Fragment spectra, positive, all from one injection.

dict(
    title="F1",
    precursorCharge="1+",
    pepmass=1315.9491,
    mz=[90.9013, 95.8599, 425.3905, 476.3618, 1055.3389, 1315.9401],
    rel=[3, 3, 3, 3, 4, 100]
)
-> Not annotated. Eluted at 7.0 min.

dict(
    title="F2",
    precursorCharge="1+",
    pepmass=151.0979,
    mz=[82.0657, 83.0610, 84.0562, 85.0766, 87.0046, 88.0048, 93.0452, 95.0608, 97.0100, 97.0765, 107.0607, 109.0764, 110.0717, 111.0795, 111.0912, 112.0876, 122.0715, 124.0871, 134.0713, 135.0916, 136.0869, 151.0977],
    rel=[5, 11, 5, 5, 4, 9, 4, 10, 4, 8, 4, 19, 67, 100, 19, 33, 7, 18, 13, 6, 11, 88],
    ann=["C5H8N+ loss of C2H3N3", "C4H7N2+ loss of C3H4N2", "C3H6N3+ loss of C4H5N", "C4H9N2+ loss of C3H2N2", "", "", "C5H5N2+ loss of C2H6N2", "C5H7N2+ loss of C2H4N2", "", "C5H9N2+ loss of C2H2N2", "C6H7N2+ loss of CH4N2", "C6H9N2+ loss of CH2N2", "C5H8N3+ loss of C2H3N", "", "C6H11N2+ loss of CN2", "C5H10N3+ loss of C2HN", "C6H8N3+ loss of CH3N", "C6H10N3+ loss of HCN", "C7H8N3+ loss of NH3", "", "", "C7H11N4+ (precursor)"]
)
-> The ion is C7H11N4+. Eluted at 7.1 min.

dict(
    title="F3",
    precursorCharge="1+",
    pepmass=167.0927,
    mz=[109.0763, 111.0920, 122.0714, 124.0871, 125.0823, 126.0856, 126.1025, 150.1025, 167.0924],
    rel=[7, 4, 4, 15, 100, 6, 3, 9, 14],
    ann=["C6H9N2+ loss of CH2N2O", "", "C6H8N3+ loss of CH3NO", "C6H10N3+ loss of HNCO", "C5H9N4+ loss of C2H2O", "", "", "", "C7H11N4O+ (precursor)"]
)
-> Likely formula C7H10N4O ([M+H]+, ion C7H11N4O+). Class: Organonitrogen compounds. Eluted at 7.1 min.
Possible structures for C7H10N4O [M+H]+ (probability): CC(=O)Nc1nc(C)nc(C)n1 (in silico) 6% | CC(=O)Nc1nnc(C)c(C)n1 (in silico) 5% | N-[6-(methylamino)pyrimidin-4-yl]acetamide, CNc1cc(NC(C)=O)ncn1 4% | not listed 85%

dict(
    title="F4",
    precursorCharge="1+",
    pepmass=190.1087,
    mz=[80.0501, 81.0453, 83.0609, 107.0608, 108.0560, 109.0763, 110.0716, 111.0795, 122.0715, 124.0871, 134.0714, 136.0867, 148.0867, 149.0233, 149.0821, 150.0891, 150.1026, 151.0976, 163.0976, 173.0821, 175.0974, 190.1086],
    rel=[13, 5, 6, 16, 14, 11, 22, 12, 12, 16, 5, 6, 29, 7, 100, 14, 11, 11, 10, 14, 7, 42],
    ann=["C5H6N+", "C4H5N2+", "C4H7N2+", "C6H7N2+ loss of C3H5N3", "C5H6N3+ loss of C4H6N2", "C6H9N2+ loss of C3H3N3", "C5H8N3+ loss of C4H4N2", "", "C6H8N3+ loss of C3H4N2", "C6H10N3+ loss of C3H2N2", "C7H8N3+ loss of C2H4N2", "C7H10N3+ loss of C2H2N2", "C8H10N3+ loss of CH2N2", "", "C7H9N4+ loss of C2H3N", "", "C8H12N3+ loss of CN2", "C7H11N4+ loss of C2HN", "C8H11N4+ loss of HCN", "C9H9N4+ loss of NH3", "", "C9H12N5+ (precursor)"]
)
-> The ion is C9H12N5+. Eluted at 6.9 min.

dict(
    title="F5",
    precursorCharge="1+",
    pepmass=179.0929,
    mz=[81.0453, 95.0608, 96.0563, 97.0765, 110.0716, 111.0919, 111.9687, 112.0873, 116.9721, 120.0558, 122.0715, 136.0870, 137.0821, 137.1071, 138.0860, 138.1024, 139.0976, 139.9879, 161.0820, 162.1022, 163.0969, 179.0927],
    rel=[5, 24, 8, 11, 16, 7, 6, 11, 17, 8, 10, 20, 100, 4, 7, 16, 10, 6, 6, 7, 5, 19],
    ann=["C4H5N2+ loss of C4H6N2O", "C5H7N2+ loss of C3H4N2O", "C4H6N3+ loss of C4H5NO", "C5H9N2+ loss of C3H2N2O", "C5H8N3+ loss of C3H3NO", "C6H11N2+ loss of C2N2O", "", "C5H10N3+ loss of C3HNO", "", "C6H6N3+ loss of C2H5NO", "C6H8N3+ loss of C2H3NO", "C7H10N3+ loss of HNCO", "C6H9N4+ loss of C2H2O", "", "", "", "", "", "C8H9N4+ loss of H2O", "", "", "C8H11N4O+ (precursor)"]
)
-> The ion is C8H11N4O+. Eluted at 6.8 min.

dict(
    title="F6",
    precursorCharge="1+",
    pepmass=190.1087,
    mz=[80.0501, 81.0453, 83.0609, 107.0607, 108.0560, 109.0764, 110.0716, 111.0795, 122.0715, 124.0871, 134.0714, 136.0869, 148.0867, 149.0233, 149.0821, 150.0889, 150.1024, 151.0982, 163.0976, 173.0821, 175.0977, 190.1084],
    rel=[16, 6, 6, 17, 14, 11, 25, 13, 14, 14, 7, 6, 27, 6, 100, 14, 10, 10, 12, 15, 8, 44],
    ann=["C5H6N+", "C4H5N2+", "C4H7N2+", "C6H7N2+ loss of C3H5N3", "C5H6N3+ loss of C4H6N2", "C6H9N2+ loss of C3H3N3", "C5H8N3+ loss of C4H4N2", "", "C6H8N3+ loss of C3H4N2", "C6H10N3+ loss of C3H2N2", "C7H8N3+ loss of C2H4N2", "C7H10N3+ loss of C2H2N2", "C8H10N3+ loss of CH2N2", "", "C7H9N4+ loss of C2H3N", "", "C8H12N3+ loss of CN2", "C7H11N4+ loss of C2HN", "C8H11N4+ loss of HCN", "C9H9N4+ loss of NH3", "", "C9H12N5+ (precursor)"]
)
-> The ion is C9H12N5+. Eluted at 6.8 min.

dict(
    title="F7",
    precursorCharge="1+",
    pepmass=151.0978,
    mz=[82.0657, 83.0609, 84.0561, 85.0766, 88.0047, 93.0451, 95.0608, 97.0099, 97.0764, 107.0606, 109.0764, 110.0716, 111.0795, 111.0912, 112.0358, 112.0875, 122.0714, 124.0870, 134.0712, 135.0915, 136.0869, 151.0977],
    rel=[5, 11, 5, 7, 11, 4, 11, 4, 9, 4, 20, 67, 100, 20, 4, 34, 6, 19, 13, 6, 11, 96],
    ann=["C5H8N+ loss of C2H3N3", "C4H7N2+ loss of C3H4N2", "C3H6N3+ loss of C4H5N", "C4H9N2+ loss of C3H2N2", "", "C5H5N2+ loss of C2H6N2", "C5H7N2+ loss of C2H4N2", "", "C5H9N2+ loss of C2H2N2", "C6H7N2+ loss of CH4N2", "C6H9N2+ loss of CH2N2", "C5H8N3+ loss of C2H3N", "", "C6H11N2+ loss of CN2", "", "C5H10N3+ loss of C2HN", "C6H8N3+ loss of CH3N", "C6H10N3+ loss of HCN", "C7H8N3+ loss of NH3", "", "", "C7H11N4+ (precursor)"]
)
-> The ion is C7H11N4+. Eluted at 6.8 min.

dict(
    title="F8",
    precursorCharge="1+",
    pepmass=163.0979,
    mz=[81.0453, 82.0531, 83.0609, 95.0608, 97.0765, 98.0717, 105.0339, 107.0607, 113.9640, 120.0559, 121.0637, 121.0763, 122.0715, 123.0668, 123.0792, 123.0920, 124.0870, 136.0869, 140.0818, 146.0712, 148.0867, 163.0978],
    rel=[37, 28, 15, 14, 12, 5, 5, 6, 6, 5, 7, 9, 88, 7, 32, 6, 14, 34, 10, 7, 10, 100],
    ann=["C4H5N2+ loss of C4H6N2", "", "C4H7N2+ loss of C4H4N2", "C5H7N2+ loss of C3H4N2", "C5H9N2+ loss of C3H2N2", "C4H8N3+ loss of C4H3N", "", "C6H7N2+ loss of C2H4N2", "", "C6H6N3+ loss of C2H5N", "", "C7H9N2+ loss of CH2N2", "C6H8N3+ loss of C2H3N", "C5H7N4+ loss of C3H4", "C6H9N3+•", "C7H11N2+ loss of CN2", "C6H10N3+ loss of C2HN", "C7H10N3+ loss of HCN", "", "C8H8N3+ loss of NH3", "", "C8H11N4+ (precursor)"]
)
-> The ion is C8H11N4+. Eluted at 6.9 min.

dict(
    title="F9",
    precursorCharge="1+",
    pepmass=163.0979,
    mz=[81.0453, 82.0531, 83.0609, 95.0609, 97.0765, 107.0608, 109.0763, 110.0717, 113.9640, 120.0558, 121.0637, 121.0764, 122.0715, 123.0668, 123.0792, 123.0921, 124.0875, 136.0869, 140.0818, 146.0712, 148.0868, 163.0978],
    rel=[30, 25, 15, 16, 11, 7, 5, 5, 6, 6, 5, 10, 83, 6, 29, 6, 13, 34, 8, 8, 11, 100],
    ann=["C4H5N2+ loss of C4H6N2", "", "C4H7N2+ loss of C4H4N2", "C5H7N2+ loss of C3H4N2", "C5H9N2+ loss of C3H2N2", "C6H7N2+ loss of C2H4N2", "C6H9N2+ loss of C2H2N2", "C5H8N3+ loss of C3H3N", "", "C6H6N3+ loss of C2H5N", "", "C7H9N2+ loss of CH2N2", "C6H8N3+ loss of C2H3N", "C5H7N4+ loss of C3H4", "C6H9N3+•", "C7H11N2+ loss of CN2", "C6H10N3+ loss of C2HN", "C7H10N3+ loss of HCN", "", "C8H8N3+ loss of NH3", "", "C8H11N4+ (precursor)"]
)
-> The ion is C8H11N4+. Eluted at 7.1 min.

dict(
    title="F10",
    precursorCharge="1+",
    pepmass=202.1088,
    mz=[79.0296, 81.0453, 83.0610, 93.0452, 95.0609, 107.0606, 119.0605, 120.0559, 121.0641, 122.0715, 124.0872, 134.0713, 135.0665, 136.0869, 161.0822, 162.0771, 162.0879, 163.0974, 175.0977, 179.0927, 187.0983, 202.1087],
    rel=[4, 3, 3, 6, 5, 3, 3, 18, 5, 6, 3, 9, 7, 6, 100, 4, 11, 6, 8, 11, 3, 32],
    ann=["C4H3N2+", "", "", "C5H5N2+", "C5H7N2+", "", "", "C6H6N3+ loss of C4H6N2", "", "C6H8N3+ loss of C4H4N2", "", "C7H8N3+ loss of C3H4N2", "C6H7N4+ loss of C4H5N", "C7H10N3+ loss of C3H2N2", "C8H9N4+ loss of C2H3N", "C7H8N5+ loss of C3H4", "", "C8H11N4+ loss of C2HN", "C9H11N4+ loss of HCN", "", "", "C10H12N5+ (precursor)"]
)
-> The ion is C10H12N5+. Eluted at 6.9 min.

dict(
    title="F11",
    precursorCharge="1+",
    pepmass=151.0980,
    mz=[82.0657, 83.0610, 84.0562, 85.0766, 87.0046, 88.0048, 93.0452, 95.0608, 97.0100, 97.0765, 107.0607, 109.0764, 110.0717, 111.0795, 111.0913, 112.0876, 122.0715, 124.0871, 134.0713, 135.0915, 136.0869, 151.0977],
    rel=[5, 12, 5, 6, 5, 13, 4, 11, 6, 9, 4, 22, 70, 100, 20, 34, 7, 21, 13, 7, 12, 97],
    ann=["C5H8N+ loss of C2H3N3", "C4H7N2+ loss of C3H4N2", "C3H6N3+ loss of C4H5N", "C4H9N2+ loss of C3H2N2", "", "", "C5H5N2+ loss of C2H6N2", "C5H7N2+ loss of C2H4N2", "", "C5H9N2+ loss of C2H2N2", "C6H7N2+ loss of CH4N2", "C6H9N2+ loss of CH2N2", "C5H8N3+ loss of C2H3N", "", "C6H11N2+ loss of CN2", "C5H10N3+ loss of C2HN", "C6H8N3+ loss of CH3N", "C6H10N3+ loss of HCN", "C7H8N3+ loss of NH3", "", "", "C7H11N4+ (precursor)"]
)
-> The ion is C7H11N4+. Eluted at 6.9 min.

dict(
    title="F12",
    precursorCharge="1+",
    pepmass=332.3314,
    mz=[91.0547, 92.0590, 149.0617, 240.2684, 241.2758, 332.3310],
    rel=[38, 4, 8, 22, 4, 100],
    ann=["C7H7+", "", "", "C16H34N+ loss of C7H8", "", "C23H42N+ (precursor)"]
)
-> The ion is C23H42N+. Class: Benzene and substituted derivatives. Eluted at 7.1 min.

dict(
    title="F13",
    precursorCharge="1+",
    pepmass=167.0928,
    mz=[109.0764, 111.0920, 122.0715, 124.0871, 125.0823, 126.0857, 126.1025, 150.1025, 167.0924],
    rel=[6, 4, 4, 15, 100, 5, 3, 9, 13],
    ann=["C6H9N2+ loss of CH2N2O", "C6H11N2+ loss of CN2O", "C6H8N3+ loss of CH3NO", "C6H10N3+ loss of HNCO", "C5H9N4+ loss of C2H2O", "", "", "", "C7H11N4O+ (precursor)"]
)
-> Likely formula C7H10N4O ([M+H]+, ion C7H11N4O+). Class: Organonitrogen compounds. Eluted at 6.9 min.
Possible structures for C7H10N4O [M+H]+ (probability): CC(=O)Nc1nc(C)nc(C)n1 (in silico) 6% | CC(=O)Nc1nnc(C)c(C)n1 (in silico) 5% | N-[6-(methylamino)pyrimidin-4-yl]acetamide, CNc1cc(NC(C)=O)ncn1 4% | not listed 85%

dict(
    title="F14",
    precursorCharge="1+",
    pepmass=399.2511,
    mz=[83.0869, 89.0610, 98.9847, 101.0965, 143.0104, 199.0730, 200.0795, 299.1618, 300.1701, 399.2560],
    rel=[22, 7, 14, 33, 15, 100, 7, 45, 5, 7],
    ann=["", "", "H4O4P+", "C6H13O+", "C2H8O5P+", "C6H16O5P+", "", "C12H28O6P+", "", "C18H40O7P+ (precursor)"]
)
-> Tentative: Tri(butoxyethyl)phosphate (C18H39O7P, [M+H]+), CCCCOCCOP(=O)(OCCOCCCC)OCCOCCCC, or a close isomer. Belongs to Organic acids and derivatives / Organic phosphoric acids and derivatives. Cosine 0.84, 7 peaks. Eluted at 6.9 min.

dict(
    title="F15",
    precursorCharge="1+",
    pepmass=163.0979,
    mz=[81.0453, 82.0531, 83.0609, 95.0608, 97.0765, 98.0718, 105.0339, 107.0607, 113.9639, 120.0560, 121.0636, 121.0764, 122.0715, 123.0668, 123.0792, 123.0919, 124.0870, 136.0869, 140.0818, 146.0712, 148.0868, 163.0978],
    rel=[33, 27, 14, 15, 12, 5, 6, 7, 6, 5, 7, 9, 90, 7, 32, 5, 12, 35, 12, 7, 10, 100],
    ann=["C4H5N2+ loss of C4H6N2", "", "C4H7N2+ loss of C4H4N2", "C5H7N2+ loss of C3H4N2", "C5H9N2+ loss of C3H2N2", "C4H8N3+ loss of C4H3N", "", "C6H7N2+ loss of C2H4N2", "", "C6H6N3+ loss of C2H5N", "", "C7H9N2+ loss of CH2N2", "C6H8N3+ loss of C2H3N", "C5H7N4+ loss of C3H4", "C6H9N3+•", "C7H11N2+ loss of CN2", "C6H10N3+ loss of C2HN", "C7H10N3+ loss of HCN", "", "C8H8N3+ loss of NH3", "", "C8H11N4+ (precursor)"]
)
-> The ion is C8H11N4+. Eluted at 7.0 min.

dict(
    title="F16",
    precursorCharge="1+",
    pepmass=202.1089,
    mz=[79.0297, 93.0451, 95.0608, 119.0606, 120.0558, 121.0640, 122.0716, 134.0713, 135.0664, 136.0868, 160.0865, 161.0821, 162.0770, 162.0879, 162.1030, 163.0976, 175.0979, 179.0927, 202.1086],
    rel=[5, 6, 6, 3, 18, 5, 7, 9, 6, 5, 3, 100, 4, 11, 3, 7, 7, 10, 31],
    ann=["C4H3N2+", "C5H5N2+", "C5H7N2+", "", "C6H6N3+ loss of C4H6N2", "", "C6H8N3+ loss of C4H4N2", "C7H8N3+ loss of C3H4N2", "C6H7N4+ loss of C4H5N", "C7H10N3+ loss of C3H2N2", "", "C8H9N4+ loss of C2H3N", "", "", "", "C8H11N4+ loss of C2HN", "C9H11N4+ loss of HCN", "", "C10H12N5+ (precursor)"]
)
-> The ion is C10H12N5+. Eluted at 7.1 min.

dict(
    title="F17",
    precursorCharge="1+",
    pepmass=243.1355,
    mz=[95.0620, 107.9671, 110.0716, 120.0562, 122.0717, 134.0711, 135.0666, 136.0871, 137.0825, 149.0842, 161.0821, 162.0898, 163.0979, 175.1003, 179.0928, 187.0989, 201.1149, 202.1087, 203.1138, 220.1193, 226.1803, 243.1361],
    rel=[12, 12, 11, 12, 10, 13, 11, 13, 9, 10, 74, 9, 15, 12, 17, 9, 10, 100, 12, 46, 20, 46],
    ann=["", "", "C5H8N3+", "C6H6N3+", "C6H8N3+", "C7H8N3+", "C6H7N4+", "C7H10N3+", "C6H9N4+", "", "C8H9N4+ loss of C4H6N2", "", "C8H11N4+ loss of C4H4N2", "", "", "C10H11N4+ loss of C2H4N2", "", "C10H12N5+ loss of C2H3N", "", "", "", "C12H15N6+ (precursor)"]
)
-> The ion is C12H15N6+. Another ion of the same compound would help confirm this. Eluted at 7.0 min.

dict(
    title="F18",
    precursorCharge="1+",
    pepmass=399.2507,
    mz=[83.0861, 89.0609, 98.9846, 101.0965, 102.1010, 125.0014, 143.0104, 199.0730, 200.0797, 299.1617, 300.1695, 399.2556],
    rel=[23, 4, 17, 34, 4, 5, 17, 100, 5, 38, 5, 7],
    ann=["C6H11+", "", "H4O4P+", "C6H13O+", "", "", "C2H8O5P+", "C6H16O5P+", "", "C12H28O6P+", "", "C18H40O7P+ (precursor)"]
)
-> Level 3: C18H39O7P | [M+H]+ | Tri(butoxyethyl)phosphate or isomer | CCCCOCCOP(=O)(OCCOCCCC)OCCOCCCC. Compound class: Organic phosphoric acids and derivatives. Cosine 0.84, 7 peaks. Eluted at 6.8 min.

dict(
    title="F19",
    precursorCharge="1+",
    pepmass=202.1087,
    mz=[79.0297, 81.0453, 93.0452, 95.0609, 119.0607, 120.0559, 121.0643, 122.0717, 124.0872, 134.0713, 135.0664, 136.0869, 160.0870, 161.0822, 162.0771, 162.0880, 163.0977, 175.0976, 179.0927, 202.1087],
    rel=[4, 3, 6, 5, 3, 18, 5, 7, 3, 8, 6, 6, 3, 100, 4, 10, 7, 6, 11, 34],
    ann=["C4H3N2+", "", "C5H5N2+", "C5H7N2+", "", "C6H6N3+ loss of C4H6N2", "", "C6H8N3+ loss of C4H4N2", "", "C7H8N3+ loss of C3H4N2", "C6H7N4+ loss of C4H5N", "C7H10N3+ loss of C3H2N2", "", "C8H9N4+ loss of C2H3N", "C7H8N5+ loss of C3H4", "", "C8H11N4+ loss of C2HN", "C9H11N4+ loss of HCN", "", "C10H12N5+ (precursor)"]
)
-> The ion is C10H12N5+. Eluted at 6.8 min.

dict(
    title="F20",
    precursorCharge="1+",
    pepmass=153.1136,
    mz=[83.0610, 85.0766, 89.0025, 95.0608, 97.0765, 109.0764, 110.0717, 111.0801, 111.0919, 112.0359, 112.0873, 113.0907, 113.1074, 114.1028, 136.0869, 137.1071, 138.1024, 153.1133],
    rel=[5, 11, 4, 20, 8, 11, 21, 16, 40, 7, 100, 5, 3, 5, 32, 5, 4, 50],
    ann=["C4H7N2+ loss of C3H6N2", "C4H9N2+ loss of C3H4N2", "", "C5H7N2+ loss of C2H6N2", "C5H9N2+ loss of C2H4N2", "C6H9N2+ loss of CH4N2", "C5H8N3+ loss of C2H5N", "", "C6H11N2+ loss of CH2N2", "", "C5H10N3+ loss of C2H3N", "", "", "C5H12N3+ loss of C2HN", "C7H10N3+ loss of NH3", "", "", "C7H13N4+ (precursor)"]
)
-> The ion is C7H13N4+. Eluted at 7.1 min.

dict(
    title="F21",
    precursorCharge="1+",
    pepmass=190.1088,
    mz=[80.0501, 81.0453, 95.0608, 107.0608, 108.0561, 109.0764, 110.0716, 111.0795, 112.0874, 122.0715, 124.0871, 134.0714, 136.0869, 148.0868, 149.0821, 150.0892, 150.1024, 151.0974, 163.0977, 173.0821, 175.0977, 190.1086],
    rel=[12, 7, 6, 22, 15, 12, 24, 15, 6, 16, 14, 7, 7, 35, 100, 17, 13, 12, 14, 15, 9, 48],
    ann=["C5H6N+", "C4H5N2+", "C5H7N2+ loss of C4H5N3", "C6H7N2+ loss of C3H5N3", "C5H6N3+ loss of C4H6N2", "C6H9N2+ loss of C3H3N3", "C5H8N3+ loss of C4H4N2", "", "C5H10N3+ loss of C4H2N2", "C6H8N3+ loss of C3H4N2", "C6H10N3+ loss of C3H2N2", "C7H8N3+ loss of C2H4N2", "C7H10N3+ loss of C2H2N2", "C8H10N3+ loss of CH2N2", "C7H9N4+ loss of C2H3N", "", "C8H12N3+ loss of CN2", "C7H11N4+ loss of C2HN", "C8H11N4+ loss of HCN", "C9H9N4+ loss of NH3", "", "C9H12N5+ (precursor)"]
)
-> The ion is C9H12N5+. Eluted at 7.1 min.

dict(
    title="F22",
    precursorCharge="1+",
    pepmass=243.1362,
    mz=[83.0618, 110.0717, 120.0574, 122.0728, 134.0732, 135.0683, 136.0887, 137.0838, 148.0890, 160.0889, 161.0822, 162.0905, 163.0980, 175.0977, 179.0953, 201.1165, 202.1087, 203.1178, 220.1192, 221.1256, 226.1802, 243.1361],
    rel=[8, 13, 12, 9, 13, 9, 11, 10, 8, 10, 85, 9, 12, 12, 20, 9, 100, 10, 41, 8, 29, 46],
    ann=["", "C5H8N3+", "", "", "", "", "", "", "", "", "C8H9N4+ loss of C4H6N2", "", "C8H11N4+ loss of C4H4N2", "C9H11N4+ loss of C3H4N2", "", "", "C10H12N5+ loss of C2H3N", "", "", "", "", "C12H15N6+ (precursor)"]
)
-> The ion is C12H15N6+. Another ion of the same compound would help confirm this. Eluted at 6.9 min.

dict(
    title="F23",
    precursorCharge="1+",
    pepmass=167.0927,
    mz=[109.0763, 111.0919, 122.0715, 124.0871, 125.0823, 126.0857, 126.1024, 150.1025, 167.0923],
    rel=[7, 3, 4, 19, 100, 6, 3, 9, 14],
    ann=["C6H9N2+ loss of CH2N2O", "", "C6H8N3+ loss of CH3NO", "C6H10N3+ loss of HNCO", "C5H9N4+ loss of C2H2O", "", "", "", "C7H11N4O+ (precursor)"]
)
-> Likely formula C7H10N4O ([M+H]+, ion C7H11N4O+). Class: Organonitrogen compounds. Eluted at 7.0 min.
Possible structures for C7H10N4O [M+H]+ (probability): CC(=O)Nc1nc(C)nc(C)n1 (in silico) 6% | CC(=O)Nc1nnc(C)c(C)n1 (in silico) 5% | N-[6-(methylamino)pyrimidin-4-yl]acetamide, CNc1cc(NC(C)=O)ncn1 4% | not listed 85%

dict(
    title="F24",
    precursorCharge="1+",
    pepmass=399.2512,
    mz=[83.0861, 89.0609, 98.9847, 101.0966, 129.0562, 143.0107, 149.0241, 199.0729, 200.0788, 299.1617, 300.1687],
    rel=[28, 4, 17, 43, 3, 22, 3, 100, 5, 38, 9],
    ann=["C6H11+", "", "H4O4P+", "C6H13O+", "", "C2H8O5P+", "", "C6H16O5P+", "", "C12H28O6P+", ""]
)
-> Formula C18H39O7P, ion [M+H]+. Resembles Tri(butoxyethyl)phosphate (C(CCC)OCCOP(=O)(OCCOCCCC)OCCOCCCC) but not peak for peak; possibly an isomer. Belongs to Organic acids and derivatives / Organic phosphoric acids and derivatives. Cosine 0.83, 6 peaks. Eluted at 7.1 min.

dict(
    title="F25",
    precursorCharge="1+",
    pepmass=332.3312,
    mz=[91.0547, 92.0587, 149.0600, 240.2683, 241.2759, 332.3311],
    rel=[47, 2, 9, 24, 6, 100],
    ann=["C7H7+", "", "", "C16H34N+ loss of C7H8", "", "C23H42N+ (precursor)"]
)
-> The ion is C23H42N+. Class: Benzene and substituted derivatives. Eluted at 7.0 min.

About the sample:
Species: Homo sapiens
Mass spectrometer: Q Exactive
Preparation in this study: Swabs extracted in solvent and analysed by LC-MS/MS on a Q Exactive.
This injection: area: right; material: skin swab
Project: MS Group 3 through 3
